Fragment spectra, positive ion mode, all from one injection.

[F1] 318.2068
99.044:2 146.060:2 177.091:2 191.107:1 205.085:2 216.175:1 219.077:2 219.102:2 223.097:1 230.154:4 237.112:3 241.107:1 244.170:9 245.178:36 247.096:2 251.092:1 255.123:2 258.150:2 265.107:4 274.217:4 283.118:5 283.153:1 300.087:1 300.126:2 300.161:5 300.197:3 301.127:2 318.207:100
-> Ion formula C19H28NO3+; adduct and structure open. (p = 1.00). It comes off at 4.2 min.
Annotated peaks: 318.207 = C19H28NO3+ (precursor); 300.197 = C19H26NO2+ (loss of H2O); 274.217 = C18H28NO+ (loss of CO2); 258.150 = C16H20NO2+ (loss of C3H8O); 245.178 = C16H23NO+•; 244.170 = C16H22NO+ (loss of C3H6O2); 230.154 = C15H20NO+ (loss of C4H8O2); 219.102 = C13H15O3+ (loss of C6H13N); 205.085 = C12H13O3+; 191.107 = C12H15O2+; 177.091 = C11H13O2+; 146.060 = C9H8NO+; 99.044 = C5H7O2+

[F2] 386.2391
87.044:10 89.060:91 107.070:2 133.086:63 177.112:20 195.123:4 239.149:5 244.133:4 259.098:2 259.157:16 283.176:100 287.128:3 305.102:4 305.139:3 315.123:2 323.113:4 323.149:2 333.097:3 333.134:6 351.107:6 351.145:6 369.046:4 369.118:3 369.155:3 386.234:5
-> C16H36NO9+; most likely C16H32O9 as [M+NH4]+. No structure assigned. (p = 0.97). It comes off at 4.0 min.
Annotated peaks: 386.234 = C16H36NO9+ (precursor); 283.176 = C12H27O7+; 239.149 = C10H23O6+; 195.123 = C8H19O5+; 177.112 = C8H17O4+; 133.086 = C6H13O3+; 89.060 = C4H9O2+; 87.044 = C4H7O2+

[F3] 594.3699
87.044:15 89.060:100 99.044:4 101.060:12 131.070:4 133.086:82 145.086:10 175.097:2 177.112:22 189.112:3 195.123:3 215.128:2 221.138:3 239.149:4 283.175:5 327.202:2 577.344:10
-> Level 3: related to the [M+NH4]+ ion of dodecaethylene glycol, OCCOCCOCCOCCOCCOCCOCCOCCOCCOCCOCCOCCO, with +CH2O (+30.0106 Da). Likely C25H52O14, observed as [M+NH4]+. The link is tentative. It comes off at 4.2 min.
Annotated peaks: 577.344 = C25H53O14+ (loss of NH3); 221.138 = C10H21O5+; 177.112 = C8H17O4+; 175.097 = C8H15O4+; 133.086 = C6H13O3+; 131.070 = C6H11O3+; 89.060 = C4H9O2+; 87.044 = C4H7O2+

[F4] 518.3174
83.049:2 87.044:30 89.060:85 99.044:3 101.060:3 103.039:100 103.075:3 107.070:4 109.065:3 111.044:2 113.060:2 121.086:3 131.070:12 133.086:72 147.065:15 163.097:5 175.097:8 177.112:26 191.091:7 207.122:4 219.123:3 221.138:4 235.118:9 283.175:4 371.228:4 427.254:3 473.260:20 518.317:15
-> C22H48NO12+; most likely C22H44O12 as [M+NH4]+. No structure assigned. (p = 0.93). It comes off at 4.2 min.
Chance of each structure for C22H44O12 [M+NH4]+: CCOC(=O)COCCOCCOCCOCCOCCOCCOCCOCCOCCO (in silico) 20%; COC(=O)CCOCCOCCOCCOCCOCCOCCOCCOCCOCCO 3%; none of these 77%
Annotated peaks: 518.317 = C22H48NO12+ (precursor); 473.260 = C20H41O12+ (loss of C2H7N); 235.118 = C10H19O6+; 207.122 = C9H19O5+; 191.091 = C8H15O5+; 177.112 = C8H17O4+; 175.097 = C8H15O4+; 163.097 = C7H15O4+; 147.065 = C6H11O4+; 133.086 = C6H13O3+; 131.070 = C6H11O3+; 107.070 = C4H11O3+; 103.039 = C4H7O3+; 89.060 = C4H9O2+; 87.044 = C4H7O2+

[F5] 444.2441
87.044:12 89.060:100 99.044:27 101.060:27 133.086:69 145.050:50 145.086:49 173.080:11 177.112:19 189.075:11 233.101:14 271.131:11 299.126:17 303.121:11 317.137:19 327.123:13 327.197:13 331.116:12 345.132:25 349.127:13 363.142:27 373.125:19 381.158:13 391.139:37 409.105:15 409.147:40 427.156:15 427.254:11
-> C18H38NO11+; most likely C18H34O11 as [M+NH4]+. No structure assigned. (p = 0.98). It comes off at 4.3 min.
Annotated peaks: 177.112 = C8H17O4+; 173.080 = C8H13O4+; 145.086 = C7H13O3+; 145.050 = C6H9O4+; 133.086 = C6H13O3+; 101.060 = C5H9O2+; 99.044 = C5H7O2+; 89.060 = C4H9O2+; 87.044 = C4H7O2+

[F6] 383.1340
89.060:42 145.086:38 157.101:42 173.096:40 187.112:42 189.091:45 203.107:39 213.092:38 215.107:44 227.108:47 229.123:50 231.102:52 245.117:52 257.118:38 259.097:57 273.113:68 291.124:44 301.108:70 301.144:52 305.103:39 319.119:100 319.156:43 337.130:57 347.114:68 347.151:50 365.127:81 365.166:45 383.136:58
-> Ion formula C18H23O9+; adduct and structure open. (p = 1.00). It comes off at 4.1 min.
Annotated peaks: 383.136 = C18H23O9+ (precursor); 347.114 = C18H19O7+ (loss of 2 H2O); 319.119 = C17H19O6+ (loss of CH2O2 + H2O); 301.108 = C17H17O5+ (loss of CH6O4); 273.113 = C16H17O4+; 259.097 = C15H15O4+; 257.118 = C16H17O3+; 245.117 = C15H17O3+; 231.102 = C14H15O3+; 229.123 = C15H17O2+; 227.108 = C15H15O2+; 215.107 = C14H15O2+; 213.092 = C14H13O2+; 203.107 = C13H15O2+; 189.091 = C12H13O2+; 187.112 = C13H15O+; 173.096 = C12H13O+; 157.101 = C12H13+; 145.086 = C7H13O3+; 89.060 = C4H9O2+

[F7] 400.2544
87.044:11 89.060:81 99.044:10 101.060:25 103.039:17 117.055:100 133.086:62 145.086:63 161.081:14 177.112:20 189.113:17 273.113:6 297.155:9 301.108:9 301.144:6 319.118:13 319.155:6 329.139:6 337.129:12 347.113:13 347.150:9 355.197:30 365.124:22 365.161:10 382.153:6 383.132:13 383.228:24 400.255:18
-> C17H38NO9+; most likely C17H34O9 as [M+NH4]+. No structure assigned. (p = 0.99). It comes off at 4.1 min.
Chance of each structure for C17H34O9 [M+NH4]+: CCOC(=O)CCOCCOCCOCCOCCOCCOCCO 44%; CCOCCOCCOCCOCCOCCOCCOCC(=O)OC 3%; none of these 53%
Annotated peaks: 400.255 = C17H38NO9+ (precursor); 383.228 = C17H35O9+ (loss of NH3); 355.197 = C15H31O9+ (loss of C2H7N); 297.155 = C12H25O8+; 189.113 = C9H17O4+; 177.112 = C8H17O4+; 161.081 = C7H13O4+; 145.086 = C7H13O3+; 133.086 = C6H13O3+; 117.055 = C5H9O3+; 103.039 = C4H7O3+; 101.060 = C5H9O2+; 99.044 = C5H7O2+; 89.060 = C4H9O2+; 87.044 = C4H7O2+

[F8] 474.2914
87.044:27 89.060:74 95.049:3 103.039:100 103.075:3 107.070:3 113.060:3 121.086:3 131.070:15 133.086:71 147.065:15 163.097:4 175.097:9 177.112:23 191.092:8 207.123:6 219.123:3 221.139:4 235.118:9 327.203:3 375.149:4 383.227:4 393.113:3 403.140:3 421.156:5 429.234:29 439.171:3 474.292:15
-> C20H44NO11+; most likely C20H40O11 as [M+NH4]+. No structure assigned. (p = 0.97). It comes off at 4.0 min.
Chance of each structure for C20H40O11 [M+NH4]+: CCOC(=O)COCCOCCOCCOCCOCCOCCOCCOCCO (in silico) 19%; none of these 81%
Annotated peaks: 474.292 = C20H44NO11+ (precursor); 429.234 = C18H37O11+ (loss of C2H7N); 383.227 = C17H35O9+ (loss of C3H9NO2); 235.118 = C10H19O6+; 207.123 = C9H19O5+; 191.092 = C8H15O5+; 177.112 = C8H17O4+; 175.097 = C8H15O4+; 163.097 = C7H15O4+; 147.065 = C6H11O4+; 133.086 = C6H13O3+; 131.070 = C6H11O3+; 103.039 = C4H7O3+; 89.060 = C4H9O2+; 87.044 = C4H7O2+

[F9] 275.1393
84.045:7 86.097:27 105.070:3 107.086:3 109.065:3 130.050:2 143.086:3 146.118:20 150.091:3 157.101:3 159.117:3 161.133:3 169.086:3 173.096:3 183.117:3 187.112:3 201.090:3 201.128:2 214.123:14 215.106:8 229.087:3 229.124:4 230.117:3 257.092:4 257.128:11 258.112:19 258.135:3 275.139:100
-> Ion formula probably C15H19N2O3+. Another ion of the same compound would help confirm this. (p = 0.85). It comes off at 3.9 min.
Annotated peaks: 275.139 = C15H19N2O3+ (precursor); 258.112 = C15H16NO3+ (loss of NH3); 257.128 = C15H17N2O2+ (loss of H2O); 230.117 = C14H16NO2+ (loss of CH3NO); 215.106 = C14H15O2+ (loss of CH4N2O); 214.123 = C14H16NO+ (loss of CH3NO2); 201.128 = C14H17O+ (loss of CH2N2O2); 187.112 = C13H15O+ (loss of C2H4N2O2); 183.117 = C14H15+ (loss of CH4N2O3); 173.096 = C12H13O+; 169.086 = C9H13O3+; 161.133 = C12H17+; 159.117 = C12H15+; 157.101 = C12H13+; 150.091 = C9H12NO+; 143.086 = C11H11+; 130.050 = C5H8NO3+; 109.065 = C7H9O+; 107.086 = C8H11+; 105.070 = C8H9+; 86.097 = C5H12N+; 84.045 = C4H6NO+

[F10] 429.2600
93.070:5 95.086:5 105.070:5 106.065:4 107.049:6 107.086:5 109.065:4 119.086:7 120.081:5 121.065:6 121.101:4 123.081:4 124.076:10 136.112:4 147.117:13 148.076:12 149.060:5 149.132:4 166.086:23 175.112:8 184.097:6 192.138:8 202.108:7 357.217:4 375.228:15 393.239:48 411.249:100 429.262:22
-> C21H37N2O7+; most likely C21H36N2O7 as [M+H]+. No structure assigned. (p = 0.98). It comes off at 4.2 min.
Annotated peaks: 429.262 = C21H37N2O7+ (precursor); 411.249 = C21H35N2O6+ (loss of H2O); 393.239 = C21H33N2O5+ (loss of 2 H2O); 375.228 = C21H31N2O4+ (loss of 3 H2O); 202.108 = C9H16NO4+; 192.138 = C12H18NO+; 184.097 = C9H14NO3+; 175.112 = C12H15O+; 166.086 = C9H12NO2+; 149.132 = C11H17+; 149.060 = C9H9O2+; 148.076 = C9H10NO+; 147.117 = C11H15+; 136.112 = C9H14N+; 124.076 = C7H10NO+; 123.081 = C8H11O+; 121.101 = C9H13+; 121.065 = C8H9O+; 120.081 = C8H10N+; 119.086 = C9H11+; 107.086 = C8H11+; 107.049 = C7H7O+; 105.070 = C8H9+; 95.086 = C7H11+; 93.070 = C7H9+

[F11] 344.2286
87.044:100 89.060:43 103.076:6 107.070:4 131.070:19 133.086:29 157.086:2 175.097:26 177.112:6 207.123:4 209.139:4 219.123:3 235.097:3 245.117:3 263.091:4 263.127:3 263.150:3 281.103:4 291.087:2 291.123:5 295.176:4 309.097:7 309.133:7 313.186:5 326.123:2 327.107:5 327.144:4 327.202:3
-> C14H34NO8+; most likely C14H30O8 as [M+NH4]+. No structure assigned. (p = 0.93). It comes off at 4.0 min.
Chance of each structure for C14H30O8 [M+NH4]+: heptaethylene glycol, OCCOCCOCCOCCOCCOCCOCCO 18%; COC(COCCOCCOCCOCCOCCO)OC (in silico) 10%; none of these 72%
Annotated peaks: 313.186 = C13H29O8+ (loss of CH5N); 209.139 = C9H21O5+; 177.112 = C8H17O4+; 175.097 = C8H15O4+; 133.086 = C6H13O3+; 131.070 = C6H11O3+; 107.070 = C4H11O3+; 103.076 = C5H11O2+; 89.060 = C4H9O2+; 87.044 = C4H7O2+

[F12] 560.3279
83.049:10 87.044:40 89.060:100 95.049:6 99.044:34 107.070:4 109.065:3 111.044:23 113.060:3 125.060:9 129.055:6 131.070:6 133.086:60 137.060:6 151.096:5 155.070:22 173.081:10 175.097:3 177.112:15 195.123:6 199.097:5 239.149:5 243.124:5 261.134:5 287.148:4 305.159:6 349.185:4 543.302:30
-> C24H50NO13+; most likely C24H46O13 as [M+NH4]+. No structure assigned. (p = 0.97). It comes off at 4.3 min.
Annotated peaks: 543.302 = C24H47O13+ (loss of NH3); 305.159 = C14H25O7+; 261.134 = C12H21O6+; 243.124 = C12H19O5+; 239.149 = C10H23O6+; 199.097 = C10H15O4+; 195.123 = C8H19O5+; 177.112 = C8H17O4+; 173.081 = C8H13O4+; 155.070 = C8H11O3+; 151.096 = C6H15O4+; 137.060 = C8H9O2+; 133.086 = C6H13O3+; 131.070 = C6H11O3+; 129.055 = C6H9O3+; 125.060 = C7H9O2+; 111.044 = C6H7O2+; 107.070 = C4H11O3+; 99.044 = C5H7O2+; 95.049 = C6H7O+; 89.060 = C4H9O2+; 87.044 = C4H7O2+; 83.049 = C5H7O+

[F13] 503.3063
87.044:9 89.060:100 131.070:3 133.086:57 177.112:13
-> Neutral formula C22H46O12 ([M+H]+); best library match undecaethylene glycol, SMILES OCCOCCOCCOCCOCCOCCOCCOCCOCCOCCOCCO. It comes off at 4.3 min.
Annotated peaks: 177.112 = C8H17O4+ (*CCOCCOCCOCCO); 133.086 = C6H13O3+ (*CCOCCOCCO); 131.070 = C6H11O3+; 89.060 = C4H9O2+ (*CCOCCO); 87.044 = C4H7O2+

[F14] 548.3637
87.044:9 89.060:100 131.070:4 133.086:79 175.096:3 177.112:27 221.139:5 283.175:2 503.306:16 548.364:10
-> C24H54NO12+; most likely C24H50O12 as [M+NH4]+. No structure assigned. Class: Organooxygen compounds. (p = 0.95). It comes off at 4.3 min.
Chance of each structure for C24H50O12 [M+NH4]+: CCOCCOCCOCCOCCOCCOCCOCCOCCOCCOCCOCCO (in silico) 13%; none of these 87%
Annotated peaks: 548.364 = C24H54NO12+ (precursor); 503.306 = C22H47O12+ (loss of C2H7N); 221.139 = C10H21O5+; 177.112 = C8H17O4+; 133.086 = C6H13O3+; 131.070 = C6H11O3+; 89.060 = C4H9O2+; 87.044 = C4H7O2+

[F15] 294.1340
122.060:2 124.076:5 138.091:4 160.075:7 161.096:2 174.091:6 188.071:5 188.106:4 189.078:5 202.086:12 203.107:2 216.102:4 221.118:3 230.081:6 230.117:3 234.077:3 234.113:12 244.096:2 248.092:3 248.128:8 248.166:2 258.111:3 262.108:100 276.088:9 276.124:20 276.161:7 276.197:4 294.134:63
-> Ion formula C15H20NO5+; adduct and structure open. (p = 1.00). It comes off at 4.0 min.
Annotated peaks: 294.134 = C15H20NO5+ (precursor); 276.124 = C15H18NO4+ (loss of H2O); 262.108 = C14H16NO4+ (loss of CH4O); 248.128 = C14H18NO3+ (loss of CH2O2); 234.113 = C13H16NO3+ (loss of C2H4O2); 230.081 = C13H12NO3+ (loss of C2H8O2); 216.102 = C13H14NO2+ (loss of C2H6O3); 202.086 = C12H12NO2+ (loss of C3H8O3); 188.071 = C11H10NO2+; 174.091 = C11H12NO+; 160.075 = C10H10NO+; 124.076 = C7H10NO+

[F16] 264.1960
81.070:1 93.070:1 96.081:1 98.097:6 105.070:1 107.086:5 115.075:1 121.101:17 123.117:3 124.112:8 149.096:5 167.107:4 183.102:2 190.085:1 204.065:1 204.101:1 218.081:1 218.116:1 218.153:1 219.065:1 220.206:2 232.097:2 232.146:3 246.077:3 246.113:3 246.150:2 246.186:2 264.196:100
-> Ion formula C16H26NO2+; adduct and structure open. (p = 1.00). It comes off at 4.2 min.
Annotated peaks: 264.196 = C16H26NO2+ (precursor); 246.186 = C16H24NO+ (loss of H2O); 232.146 = C15H20O2+•; 220.206 = C15H26N+ (loss of CO2); 167.107 = C10H15O2+ (loss of C6H11N); 149.096 = C10H13O+; 124.112 = C8H14N+; 123.117 = C9H15+; 121.101 = C9H13+; 115.075 = C6H11O2+; 107.086 = C8H11+; 105.070 = C8H9+; 98.097 = C6H12N+; 96.081 = C6H10N+; 93.070 = C7H9+; 81.070 = C6H9+

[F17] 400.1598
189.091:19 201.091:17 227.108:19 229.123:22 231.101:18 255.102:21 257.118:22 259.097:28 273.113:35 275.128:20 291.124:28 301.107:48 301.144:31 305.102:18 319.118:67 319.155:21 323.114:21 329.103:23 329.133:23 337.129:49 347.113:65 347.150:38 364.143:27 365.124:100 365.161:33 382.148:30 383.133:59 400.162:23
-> C18H26NO9+; most likely C18H22O9 as [M+NH4]+. No structure assigned. (p = 0.97). It comes off at 3.9 min.
Annotated peaks: 400.162 = C18H26NO9+ (precursor); 365.124 = C18H21O8+ (loss of H2O + NH3); 347.113 = C18H19O7+ (loss of 2 H2O + NH3); 337.129 = C17H21O7+ (loss of CH5NO2); 329.103 = C18H17O6+ (loss of H9NO3); 319.118 = C17H19O6+ (loss of CH7NO3); 305.102 = C16H17O6+ (loss of C2H9NO3); 301.107 = C17H17O5+ (loss of CH9NO4); 291.124 = C16H19O5+; 275.128 = C16H19O4+; 273.113 = C16H17O4+; 259.097 = C15H15O4+; 257.118 = C16H17O3+; 255.102 = C16H15O3+; 231.101 = C14H15O3+; 229.123 = C15H17O2+; 227.108 = C15H15O2+; 201.091 = C13H13O2+; 189.091 = C12H13O2+

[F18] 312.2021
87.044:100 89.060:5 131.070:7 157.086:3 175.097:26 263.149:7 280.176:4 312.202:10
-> C13H30NO7+; most likely C13H26O7 as [M+NH4]+. No structure assigned. (p = 0.99). It comes off at 4.0 min.
Chance of each structure for C13H26O7 [M+NH4]+: COCCOCCOCCOCCOCCOC(C)=O 18%; 2-methoxy-1,4,7,10,13,16-hexaoxacyclooctadecane, COC1COCCOCCOCCOCCOCCO1 7%; COCCOCCOCCOCCOCCOCC=O 3%; none of these 72%
Annotated peaks: 312.202 = C13H30NO7+ (precursor); 280.176 = C12H26NO6+ (loss of CH4O); 263.149 = C12H23O6+ (loss of CH7NO); 131.070 = C6H11O3+; 89.060 = C4H9O2+; 87.044 = C4H7O2+

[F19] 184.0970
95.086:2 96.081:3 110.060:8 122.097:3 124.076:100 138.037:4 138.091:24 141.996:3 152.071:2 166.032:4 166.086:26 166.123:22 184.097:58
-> Ion formula C9H14NO3+; adduct and structure open. (p = 1.00). It comes off at 4.0 min.
Annotated peaks: 184.097 = C9H14NO3+ (precursor); 166.086 = C9H12NO2+ (loss of H2O); 138.091 = C8H12NO+ (loss of CH2O2); 124.076 = C7H10NO+ (loss of C2H4O2); 110.060 = C6H8NO+ (loss of C3H6O2)

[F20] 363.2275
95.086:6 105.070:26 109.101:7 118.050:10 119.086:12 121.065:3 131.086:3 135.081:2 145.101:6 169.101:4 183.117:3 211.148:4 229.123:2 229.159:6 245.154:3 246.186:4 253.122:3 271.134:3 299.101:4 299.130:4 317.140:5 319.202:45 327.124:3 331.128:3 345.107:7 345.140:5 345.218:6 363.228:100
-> Ion formula C20H31N2O4+; adduct and structure open. (p = 0.92). It comes off at 4.3 min.
Annotated peaks: 363.228 = C20H31N2O4+ (precursor); 345.218 = C20H29N2O3+ (loss of H2O); 319.202 = C18H27N2O3+ (loss of C2H4O); 271.134 = C17H19O3+ (loss of C3H12N2O); 253.122 = C17H17O2+; 246.186 = C16H24NO+; 245.154 = C16H21O2+; 229.159 = C16H21O+; 229.123 = C15H17O2+; 211.148 = C16H19+; 183.117 = C14H15+; 169.101 = C13H13+; 145.101 = C11H13+; 135.081 = C9H11O+; 131.086 = C10H11+; 121.065 = C8H9O+; 119.086 = C9H11+; 118.050 = C4H8NO3+; 109.101 = C8H13+; 105.070 = C8H9+; 95.086 = C7H11+

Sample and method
Source given for the study: environmental samples
Acquired on: Q Exactive
Preparation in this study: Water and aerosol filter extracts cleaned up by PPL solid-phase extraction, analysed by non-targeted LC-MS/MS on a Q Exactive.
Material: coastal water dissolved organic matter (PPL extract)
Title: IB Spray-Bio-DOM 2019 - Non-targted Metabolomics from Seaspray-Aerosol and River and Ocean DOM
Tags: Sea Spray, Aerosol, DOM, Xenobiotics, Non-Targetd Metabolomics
